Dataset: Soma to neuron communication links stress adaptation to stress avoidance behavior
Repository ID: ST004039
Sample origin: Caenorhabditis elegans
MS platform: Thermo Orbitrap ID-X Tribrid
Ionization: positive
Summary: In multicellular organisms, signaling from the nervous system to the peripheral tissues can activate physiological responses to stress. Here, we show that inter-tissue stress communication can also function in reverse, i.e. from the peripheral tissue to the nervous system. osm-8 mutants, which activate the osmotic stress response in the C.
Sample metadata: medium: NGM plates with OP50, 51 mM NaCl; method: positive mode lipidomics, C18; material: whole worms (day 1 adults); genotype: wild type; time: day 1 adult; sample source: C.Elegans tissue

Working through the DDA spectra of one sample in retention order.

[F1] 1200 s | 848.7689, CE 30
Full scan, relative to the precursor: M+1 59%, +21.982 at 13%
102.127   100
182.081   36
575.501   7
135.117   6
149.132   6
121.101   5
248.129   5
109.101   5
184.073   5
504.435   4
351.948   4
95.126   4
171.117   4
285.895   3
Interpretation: The ion is C53H102NO6+. Class: Glycerolipids.
Peaks: 575.501 = C37H67O4+ | 182.081 = C9H12NO3+ | 149.132 = C11H17+ | 135.117 = C10H15+ | 121.101 = C9H13+ | 109.101 = C8H13+

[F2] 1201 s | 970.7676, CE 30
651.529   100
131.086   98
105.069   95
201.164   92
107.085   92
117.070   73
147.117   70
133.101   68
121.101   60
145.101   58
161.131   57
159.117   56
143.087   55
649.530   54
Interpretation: The ion is C57H105NNaO9+. Another ion of the same compound would help confirm this.
Peaks: 201.164 = C15H21+ | 161.131 = C12H17+ | 159.117 = C12H15+ | 147.117 = C11H15+ | 145.101 = C11H13+ | 133.101 = C10H13+ | 131.086 = C10H11+ | 121.101 = C9H13+ | 117.070 = C9H9+ | 107.085 = C8H11+ | 105.069 = C8H9+

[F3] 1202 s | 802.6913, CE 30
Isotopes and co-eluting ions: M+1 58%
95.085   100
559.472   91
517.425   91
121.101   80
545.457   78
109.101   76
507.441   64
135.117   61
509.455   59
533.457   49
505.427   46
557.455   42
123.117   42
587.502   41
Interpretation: Level 3: TG 47:4 | C50H88O6 | [M+NH4]+.
Peaks: 587.502 = C38H67O4+ | 559.472 = C36H63O4+ | 557.455 = C36H61O4+ | 517.425 = C33H57O4+ | 509.455 = C32H61O4+ | 507.441 = C32H59O4+ | 135.117 = C10H15+ | 123.117 = C9H15+ | 121.101 = C9H13+ | 109.101 = C8H13+ | 95.085 = C7H11+

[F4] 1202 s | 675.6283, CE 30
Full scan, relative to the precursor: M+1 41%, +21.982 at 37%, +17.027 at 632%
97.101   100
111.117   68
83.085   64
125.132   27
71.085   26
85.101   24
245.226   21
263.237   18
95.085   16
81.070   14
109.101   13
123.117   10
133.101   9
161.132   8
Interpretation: Ion formula probably C44H83O4+.
Peaks: 263.237 = C18H31O+ | 245.226 = C18H29+ | 161.132 = C12H17+ | 133.101 = C10H13+ | 125.132 = C9H17+ | 123.117 = C9H15+ | 111.117 = C8H15+ | 109.101 = C8H13+ | 97.101 = C7H13+ | 95.085 = C7H11+ | 85.101 = C6H13+ | 83.085 = C6H11+ | 81.070 = C6H9+ | 71.085 = C5H11+

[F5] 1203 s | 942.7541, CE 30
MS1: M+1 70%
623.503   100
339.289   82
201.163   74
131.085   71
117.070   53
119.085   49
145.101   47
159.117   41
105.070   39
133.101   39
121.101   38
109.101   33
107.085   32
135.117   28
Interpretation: Lipid: TG 58:11 (C61H96O6, [M+NH4]+).
Peaks: 623.503 = C41H67O4+ | 339.289 = C21H39O3+ | 201.163 = C15H21+ | 159.117 = C12H15+ | 145.101 = C11H13+ | 135.117 = C10H15+ | 133.101 = C10H13+ | 131.085 = C10H11+ | 121.101 = C9H13+ | 119.085 = C9H11+ | 117.070 = C9H9+ | 109.101 = C8H13+ | 107.085 = C8H11+ | 105.070 = C8H9+

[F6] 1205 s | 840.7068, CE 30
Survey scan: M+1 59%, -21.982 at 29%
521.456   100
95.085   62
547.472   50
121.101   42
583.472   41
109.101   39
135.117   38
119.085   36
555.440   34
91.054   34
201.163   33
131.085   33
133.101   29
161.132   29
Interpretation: Level 3: TG 50:6 | C53H90O6 | [M+NH4]+.
Peaks: 583.472 = C38H63O4+ | 555.440 = C36H59O4+ | 547.472 = C35H63O4+ | 521.456 = C33H61O4+ | 201.163 = C15H21+ | 161.132 = C12H17+ | 135.117 = C10H15+ | 133.101 = C10H13+ | 131.085 = C10H11+ | 121.101 = C9H13+ | 119.085 = C9H11+ | 109.101 = C8H13+ | 95.085 = C7H11+ | 91.054 = C7H7+

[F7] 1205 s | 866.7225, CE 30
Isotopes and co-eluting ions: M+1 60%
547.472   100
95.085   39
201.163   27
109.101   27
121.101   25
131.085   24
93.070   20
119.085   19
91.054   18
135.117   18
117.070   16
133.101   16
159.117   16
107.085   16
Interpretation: [M+NH4]+ of TG 52:7, C55H92O6 (rule-based lipid annotation).
Peaks: 547.472 = C35H63O4+ | 201.163 = C15H21+ | 159.117 = C12H15+ | 135.117 = C10H15+ | 133.101 = C10H13+ | 131.085 = C10H11+ | 121.101 = C9H13+ | 119.085 = C9H11+ | 117.070 = C9H9+ | 109.101 = C8H13+ | 107.085 = C8H11+ | 95.085 = C7H11+ | 93.070 = C7H9+ | 91.054 = C7H7+

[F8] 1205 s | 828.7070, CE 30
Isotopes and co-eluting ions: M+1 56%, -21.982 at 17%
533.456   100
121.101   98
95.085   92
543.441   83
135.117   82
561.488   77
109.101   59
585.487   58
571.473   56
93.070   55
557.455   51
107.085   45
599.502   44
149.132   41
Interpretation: [M+NH4]+ of TG 49:5, C52H90O6 (rule-based lipid annotation).
Peaks: 599.502 = C39H67O4+ | 585.487 = C38H65O4+ | 571.473 = C37H63O4+ | 561.488 = C36H65O4+ | 557.455 = C36H61O4+ | 543.441 = C35H59O4+ | 533.456 = C34H61O4+ | 149.132 = C11H17+ | 135.117 = C10H15+ | 121.101 = C9H13+ | 109.101 = C8H13+ | 107.085 = C8H11+ | 95.085 = C7H11+ | 93.070 = C7H9+

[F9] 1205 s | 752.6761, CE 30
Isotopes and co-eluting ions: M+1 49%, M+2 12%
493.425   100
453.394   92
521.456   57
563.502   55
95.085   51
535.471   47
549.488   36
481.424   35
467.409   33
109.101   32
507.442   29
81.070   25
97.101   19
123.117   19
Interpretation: The ion is C46H90NO6+. Class: Glycerolipids.
Peaks: 563.502 = C36H67O4+ loss of C10H23NO2 | 549.488 = C35H65O4+ | 535.471 = C34H63O4+ | 521.456 = C33H61O4+ | 493.425 = C31H57O4+ | 481.424 = C30H57O4+ | 467.409 = C29H55O4+ | 453.394 = C28H53O4+ | 123.117 = C9H15+ | 109.101 = C8H13+ | 97.101 = C7H13+ | 95.085 = C7H11+ | 81.070 = C6H9+

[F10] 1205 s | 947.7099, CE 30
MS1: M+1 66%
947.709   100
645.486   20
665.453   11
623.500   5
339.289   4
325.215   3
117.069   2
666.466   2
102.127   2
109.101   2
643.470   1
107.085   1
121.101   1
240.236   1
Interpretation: Likely formula C61H96O6 ([M+Na]+, ion C61H96NaO6+).
Peaks: 947.709 = C61H96NaO6+ precursor | 645.486 = C43H65O4+ | 623.500 = C39H68NaO4+ | 339.289 = C21H39O3+ | 325.215 = C22H29O2+ | 121.101 = C9H13+ | 117.069 = C9H9+ | 109.101 = C8H13+ | 107.085 = C8H11+

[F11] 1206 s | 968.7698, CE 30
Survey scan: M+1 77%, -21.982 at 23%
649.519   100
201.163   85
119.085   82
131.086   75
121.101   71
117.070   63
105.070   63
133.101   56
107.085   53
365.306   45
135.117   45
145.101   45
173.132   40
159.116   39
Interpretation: triacylglycerol; TG 60:12; C63H98O6; [M+NH4]+.
Peaks: 649.519 = C43H69O4+ | 201.163 = C15H21+ | 173.132 = C13H17+ | 159.116 = C12H15+ | 145.101 = C11H13+ | 135.117 = C10H15+ | 133.101 = C10H13+ | 131.086 = C10H11+ | 121.101 = C9H13+ | 119.085 = C9H11+ | 117.070 = C9H9+ | 107.085 = C8H11+ | 105.070 = C8H9+

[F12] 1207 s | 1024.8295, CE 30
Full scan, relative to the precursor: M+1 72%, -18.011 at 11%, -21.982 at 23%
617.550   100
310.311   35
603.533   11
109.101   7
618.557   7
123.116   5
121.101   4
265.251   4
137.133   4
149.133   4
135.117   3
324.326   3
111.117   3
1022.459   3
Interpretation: Likely formula C60H114NO9P ([M+H]+, ion C60H115NO9P+). Class: Glycerophospholipids.
Chance of each structure for C60H114NO9P [M+H]+: 0.06 CCCCCCCCC=CCCCCCCCC(=O)OC(COC(=O)CCCCCCCC=CCCCCCCCCC)COP(=O)(O)OCCNC(=O)CCCCCCCCCCCCCCCCC (in silico) | 0.05 CCCCCCCCC=CCCCCCCCC(=O)OCC(COP(=O)(O)OCCNC(=O)CCCCCCCCCCCCCCCCC)OC(=O)CCCCCCCC=CCCCCCCCCC (in silico) | 0.89 something else
Peaks: 618.557 = C36H77NO4P+ | 617.550 = C40H73O4+ | 603.533 = C39H71O4+ | 310.311 = C20H40NO+ | 265.251 = C18H33O+ | 123.116 = C9H15+ | 121.101 = C9H13+ | 109.101 = C8H13+

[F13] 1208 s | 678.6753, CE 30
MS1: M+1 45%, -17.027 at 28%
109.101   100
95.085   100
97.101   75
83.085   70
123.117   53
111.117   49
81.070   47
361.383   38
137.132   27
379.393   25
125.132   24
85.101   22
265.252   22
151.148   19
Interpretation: The ion is C44H88NO3+.
Peaks: 379.393 = C26H51O+ | 361.383 = C26H49+ | 265.252 = C18H33O+ | 151.148 = C11H19+ | 137.132 = C10H17+ | 125.132 = C9H17+ | 123.117 = C9H15+ | 111.117 = C8H15+ | 109.101 = C8H13+ | 97.101 = C7H13+ | 95.085 = C7H11+ | 85.101 = C6H13+ | 83.085 = C6H11+ | 81.070 = C6H9+

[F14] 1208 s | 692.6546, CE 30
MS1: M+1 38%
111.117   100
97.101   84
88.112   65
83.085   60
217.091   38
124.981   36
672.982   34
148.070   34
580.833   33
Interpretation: The ion is C44H86NO4+.
Peaks: 111.117 = C8H15+ | 97.101 = C7H13+ | 88.112 = C5H14N+ | 83.085 = C6H11+

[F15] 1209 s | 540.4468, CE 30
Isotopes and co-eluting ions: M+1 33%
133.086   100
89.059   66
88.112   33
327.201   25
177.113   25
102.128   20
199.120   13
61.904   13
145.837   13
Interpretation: The ion is C28H62NO8+. Class: Organooxygen compounds.
Peaks: 327.201 = C14H31O8+

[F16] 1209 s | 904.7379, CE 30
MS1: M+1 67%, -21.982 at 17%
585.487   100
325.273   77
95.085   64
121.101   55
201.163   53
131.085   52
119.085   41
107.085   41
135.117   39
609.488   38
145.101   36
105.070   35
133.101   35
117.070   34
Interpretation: Ion formula probably C58H98NO6+.
Peaks: 609.488 = C40H65O4+ | 585.487 = C38H65O4+ | 325.273 = C20H37O3+ | 201.163 = C15H21+ | 145.101 = C11H13+ | 135.117 = C10H15+ | 133.101 = C10H13+ | 131.085 = C10H11+ | 121.101 = C9H13+ | 119.085 = C9H11+ | 117.070 = C9H9+ | 107.085 = C8H11+ | 105.070 = C8H9+ | 95.085 = C7H11+

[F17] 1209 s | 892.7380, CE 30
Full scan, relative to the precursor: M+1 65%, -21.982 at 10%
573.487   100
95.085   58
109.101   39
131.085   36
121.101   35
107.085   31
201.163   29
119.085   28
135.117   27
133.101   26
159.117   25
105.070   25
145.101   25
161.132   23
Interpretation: Ion formula probably C57H98NO6+.
Peaks: 573.487 = C37H65O4+ | 201.163 = C15H21+ | 161.132 = C12H17+ | 159.117 = C12H15+ | 145.101 = C11H13+ | 135.117 = C10H15+ | 133.101 = C10H13+ | 131.085 = C10H11+ | 121.101 = C9H13+ | 119.085 = C9H11+ | 109.101 = C8H13+ | 107.085 = C8H11+ | 105.070 = C8H9+ | 95.085 = C7H11+

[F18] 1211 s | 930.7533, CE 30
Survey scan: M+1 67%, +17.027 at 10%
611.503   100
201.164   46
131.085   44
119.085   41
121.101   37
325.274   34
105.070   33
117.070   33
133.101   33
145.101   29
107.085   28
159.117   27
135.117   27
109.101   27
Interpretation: Level 3: TG 57:10 | C60H96O6 | [M+NH4]+.
Peaks: 611.503 = C40H67O4+ | 325.274 = C20H37O3+ | 201.164 = C15H21+ | 159.117 = C12H15+ | 145.101 = C11H13+ | 135.117 = C10H15+ | 133.101 = C10H13+ | 131.085 = C10H11+ | 121.101 = C9H13+ | 119.085 = C9H11+ | 117.070 = C9H9+ | 109.101 = C8H13+ | 107.085 = C8H11+ | 105.070 = C8H9+

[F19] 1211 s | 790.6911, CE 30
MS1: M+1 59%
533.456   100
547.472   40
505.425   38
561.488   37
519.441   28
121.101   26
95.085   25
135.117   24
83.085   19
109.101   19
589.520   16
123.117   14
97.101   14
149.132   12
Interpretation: [M+NH4]+ of TG 46:3, C49H88O6 (rule-based lipid annotation).
Peaks: 589.520 = C38H69O4+ | 561.488 = C36H65O4+ | 547.472 = C35H63O4+ | 533.456 = C34H61O4+ | 519.441 = C33H59O4+ | 505.425 = C32H57O4+ | 149.132 = C11H17+ | 135.117 = C10H15+ | 123.117 = C9H15+ | 121.101 = C9H13+ | 109.101 = C8H13+ | 97.101 = C7H13+ | 95.085 = C7H11+ | 83.085 = C6H11+

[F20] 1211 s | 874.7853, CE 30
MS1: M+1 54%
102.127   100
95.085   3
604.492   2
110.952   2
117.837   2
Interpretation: The ion is C55H104NO6+.
Peaks: 102.127 = C6H16N+

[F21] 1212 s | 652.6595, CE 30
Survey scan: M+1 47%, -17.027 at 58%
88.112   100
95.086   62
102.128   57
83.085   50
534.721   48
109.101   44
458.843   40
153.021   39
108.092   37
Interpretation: Ion formula probably C42H86NO3+.
Peaks: 109.101 = C8H13+ | 95.086 = C7H11+ | 83.085 = C6H11+

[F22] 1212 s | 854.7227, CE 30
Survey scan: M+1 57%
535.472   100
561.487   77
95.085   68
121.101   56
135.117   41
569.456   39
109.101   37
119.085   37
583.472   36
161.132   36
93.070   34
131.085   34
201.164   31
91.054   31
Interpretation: [M+NH4]+ of TG 51:6, C54H92O6 (rule-based lipid annotation).
Peaks: 583.472 = C38H63O4+ | 569.456 = C37H61O4+ | 561.487 = C36H65O4+ | 535.472 = C34H63O4+ | 201.164 = C15H21+ | 161.132 = C12H17+ | 135.117 = C10H15+ | 131.085 = C10H11+ | 121.101 = C9H13+ | 119.085 = C9H11+ | 109.101 = C8H13+ | 95.085 = C7H11+ | 93.070 = C7H9+ | 91.054 = C7H7+

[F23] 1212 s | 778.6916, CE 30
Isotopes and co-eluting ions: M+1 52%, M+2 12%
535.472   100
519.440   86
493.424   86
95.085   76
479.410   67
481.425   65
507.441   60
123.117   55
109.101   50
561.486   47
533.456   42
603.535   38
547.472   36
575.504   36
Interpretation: [M+NH4]+ of TG 45:2, C48H88O6 (rule-based lipid annotation).
Peaks: 603.535 = C39H71O4+ loss of C9H21NO2 | 561.486 = C36H65O4+ | 547.472 = C35H63O4+ | 535.472 = C34H63O4+ | 533.456 = C34H61O4+ | 519.440 = C33H59O4+ | 507.441 = C32H59O4+ | 493.424 = C31H57O4+ | 481.425 = C30H57O4+ | 479.410 = C30H55O4+ | 123.117 = C9H15+ | 109.101 = C8H13+ | 95.085 = C7H11+

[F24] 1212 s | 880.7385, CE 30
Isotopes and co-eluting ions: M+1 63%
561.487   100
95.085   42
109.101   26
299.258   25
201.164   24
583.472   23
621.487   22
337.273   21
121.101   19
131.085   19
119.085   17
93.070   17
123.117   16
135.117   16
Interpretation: Lipid: TG 53:7 (C56H94O6, [M+NH4]+).
Peaks: 621.487 = C41H65O4+ | 583.472 = C38H63O4+ | 561.487 = C36H65O4+ | 337.273 = C21H37O3+ | 299.258 = C18H35O3+ | 201.164 = C15H21+ | 135.117 = C10H15+ | 131.085 = C10H11+ | 123.117 = C9H15+ | 121.101 = C9H13+ | 119.085 = C9H11+ | 109.101 = C8H13+ | 95.085 = C7H11+ | 93.070 = C7H9+

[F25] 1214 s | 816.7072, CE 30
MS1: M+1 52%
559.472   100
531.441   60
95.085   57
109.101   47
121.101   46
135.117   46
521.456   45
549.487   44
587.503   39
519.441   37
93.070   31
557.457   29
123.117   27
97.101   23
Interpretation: triacylglycerol; TG 48:4; C51H90O6; [M+NH4]+.
Peaks: 587.503 = C38H67O4+ | 559.472 = C36H63O4+ | 557.457 = C36H61O4+ | 549.487 = C35H65O4+ | 531.441 = C34H59O4+ | 521.456 = C33H61O4+ | 519.441 = C33H59O4+ | 135.117 = C10H15+ | 123.117 = C9H15+ | 121.101 = C9H13+ | 109.101 = C8H13+ | 97.101 = C7H13+ | 95.085 = C7H11+ | 93.070 = C7H9+

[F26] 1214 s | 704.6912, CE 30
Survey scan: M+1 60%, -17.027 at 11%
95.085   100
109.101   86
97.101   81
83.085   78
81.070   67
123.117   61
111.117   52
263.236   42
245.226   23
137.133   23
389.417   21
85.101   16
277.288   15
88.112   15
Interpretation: The ion is C46H90NO3+.
Peaks: 277.288 = C20H37+ | 263.236 = C18H31O+ | 245.226 = C18H29+ | 137.133 = C10H17+ | 123.117 = C9H15+ | 111.117 = C8H15+ | 109.101 = C8H13+ | 97.101 = C7H13+ | 95.085 = C7H11+ | 85.101 = C6H13+ | 83.085 = C6H11+ | 81.070 = C6H9+

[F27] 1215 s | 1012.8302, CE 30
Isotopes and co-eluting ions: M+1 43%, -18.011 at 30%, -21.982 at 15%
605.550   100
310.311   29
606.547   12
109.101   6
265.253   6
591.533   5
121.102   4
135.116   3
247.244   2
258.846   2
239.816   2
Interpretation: Likely formula C59H114NO9P ([M+H]+, ion C59H115NO9P+). Class: Glycerophospholipids.
Chance of each structure for C59H114NO9P [M+H]+: 0.45 CCCCCCCCC=CCCCCCCCC(=O)OC(COC(=O)CCCCCCCCCCCCCCCCC)COP(=O)(O)OCCNC(=O)CCCCCCCCCCCCCCCCC | 0.03 CCCCCCCCC=CCCCCCCCCCCCCCCCC(=O)OC(COC(=O)CCCCCCCCC)COP(=O)(O)OCCNC(=O)CCCCCCCCCCCCCCCCC | 0.52 something else
Peaks: 605.550 = C39H73O4+ | 591.533 = C38H71O4+ | 310.311 = C20H40NO+ | 265.253 = C18H33O+ | 109.101 = C8H13+

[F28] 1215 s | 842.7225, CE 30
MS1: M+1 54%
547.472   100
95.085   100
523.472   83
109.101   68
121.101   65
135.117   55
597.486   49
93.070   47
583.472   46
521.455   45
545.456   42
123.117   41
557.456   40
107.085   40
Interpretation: [M+NH4]+ of TG 50:5, C53H92O6 (rule-based lipid annotation). Sum composition; the individual chains are not resolved.
Peaks: 597.486 = C39H65O4+ | 583.472 = C38H63O4+ | 557.456 = C36H61O4+ | 547.472 = C35H63O4+ | 545.456 = C35H61O4+ | 523.472 = C33H63O4+ | 521.455 = C33H61O4+ | 135.117 = C10H15+ | 123.117 = C9H15+ | 121.101 = C9H13+ | 109.101 = C8H13+ | 107.085 = C8H11+ | 95.085 = C7H11+ | 93.070 = C7H9+

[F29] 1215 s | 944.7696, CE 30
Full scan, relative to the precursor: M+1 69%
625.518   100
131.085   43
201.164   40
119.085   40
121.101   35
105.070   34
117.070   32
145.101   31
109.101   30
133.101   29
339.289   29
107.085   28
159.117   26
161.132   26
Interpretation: triacylglycerol; TG 58:10; C61H98O6; [M+NH4]+.
Peaks: 625.518 = C41H69O4+ | 339.289 = C21H39O3+ | 201.164 = C15H21+ | 161.132 = C12H17+ | 159.117 = C12H15+ | 145.101 = C11H13+ | 133.101 = C10H13+ | 131.085 = C10H11+ | 121.101 = C9H13+ | 119.085 = C9H11+ | 117.070 = C9H9+ | 109.101 = C8H13+ | 107.085 = C8H11+ | 105.070 = C8H9+

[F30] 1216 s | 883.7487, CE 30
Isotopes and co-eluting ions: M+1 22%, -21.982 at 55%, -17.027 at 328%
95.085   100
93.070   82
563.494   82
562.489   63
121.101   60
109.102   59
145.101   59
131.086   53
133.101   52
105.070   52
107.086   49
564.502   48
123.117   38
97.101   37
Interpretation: The ion is C55H99N2O6+. Another ion of the same compound would help confirm this.
Peaks: 563.494 = C38H63N2O+ | 145.101 = C11H13+ | 133.101 = C10H13+ | 131.086 = C10H11+ | 123.117 = C9H15+ | 121.101 = C9H13+ | 109.102 = C8H13+ | 107.086 = C8H11+ | 105.070 = C8H9+ | 97.101 = C7H13+ | 95.085 = C7H11+ | 93.070 = C7H9+

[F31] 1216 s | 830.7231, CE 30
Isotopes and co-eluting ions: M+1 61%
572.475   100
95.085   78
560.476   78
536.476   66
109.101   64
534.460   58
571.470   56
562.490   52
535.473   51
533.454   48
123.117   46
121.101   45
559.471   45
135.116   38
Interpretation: Level 3: TG 49:4 | C52H92O6 | [M+NH4]+.
Peaks: 571.470 = C37H63O4+ | 559.471 = C36H63O4+ | 535.473 = C34H63O4+ | 135.116 = C10H15+ | 123.117 = C9H15+ | 121.101 = C9H13+ | 109.101 = C8H13+ | 95.085 = C7H11+

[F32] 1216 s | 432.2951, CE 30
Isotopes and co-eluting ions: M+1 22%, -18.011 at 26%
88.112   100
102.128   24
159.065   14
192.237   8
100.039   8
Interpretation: Ion formula probably C22H42NO7+.
Peaks: 159.065 = C7H11O4+ | 102.128 = C6H16N+ | 100.039 = C4H6NO2+ | 88.112 = C5H14N+

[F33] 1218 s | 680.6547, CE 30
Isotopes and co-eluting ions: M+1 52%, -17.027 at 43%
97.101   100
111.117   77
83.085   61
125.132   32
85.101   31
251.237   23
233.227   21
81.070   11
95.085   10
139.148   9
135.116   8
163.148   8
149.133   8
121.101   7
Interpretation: Likely formula C43H82O4 ([M+NH4]+, ion C43H86NO4+).
Peaks: 251.237 = C17H31O+ | 233.227 = C17H29+ | 163.148 = C12H19+ | 149.133 = C11H17+ | 139.148 = C10H19+ | 135.116 = C10H15+ | 125.132 = C9H17+ | 121.101 = C9H13+ | 111.117 = C8H15+ | 97.101 = C7H13+ | 95.085 = C7H11+ | 85.101 = C6H13+ | 83.085 = C6H11+ | 81.070 = C6H9+
